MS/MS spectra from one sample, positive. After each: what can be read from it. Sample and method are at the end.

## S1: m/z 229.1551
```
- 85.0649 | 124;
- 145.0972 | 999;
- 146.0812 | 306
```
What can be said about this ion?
Ion formula probably C11H21N2O3+. Estimated probability 0.84. Retention time: 4.5 min.
Peak formulas, by exact mass: 146.0812: C6H12NO3+ (loss of C5H9N); 145.0972: C6H13N2O2+ (loss of C5H8O); 85.0649: C5H9O+
Chance of each structure for C11H20N2O3 [M+H]+: Oximoaspergillimide, CC(C)CC(=O)NC(=O)C(CC(C)C)=NO (35%); other (65%)

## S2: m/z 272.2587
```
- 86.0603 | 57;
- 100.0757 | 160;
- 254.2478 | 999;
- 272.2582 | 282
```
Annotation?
Likely formula C16H33NO2 ([M+H]+, ion C16H34NO2+). Estimated probability 0.80. Retention time: 4.5 min.
Peak formulas, by exact mass: 272.2582: precursor; 254.2478: C16H32NO+ (loss of H2O); 100.0757: C5H10NO+; 86.0603: C4H8NO+
Chance of each structure for C16H33NO2 [M+H]+: CCCCCCCCCCCCN1CCOC(O)C1 (in silico) (11%); other (89%)

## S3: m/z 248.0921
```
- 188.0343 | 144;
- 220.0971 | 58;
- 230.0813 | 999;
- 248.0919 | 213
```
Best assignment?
Likely formula C13H13NO4 ([M+H]+, ion C13H14NO4+). Estimated probability 0.88. Retention time: 4.5 min.
Peak formulas, by exact mass: 248.0919: precursor; 230.0813: C13H12NO3+ (loss of H2O); 220.0971: C12H14NO3+ (loss of CO); 188.0343: C10H6NO3+ (loss of C3H8O)

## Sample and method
Listed for the study as a whole: Pseudomonas, Bacillus
MS platform: Q Exactive
Time: 72 hours
Project: Pseud Bac timecourse
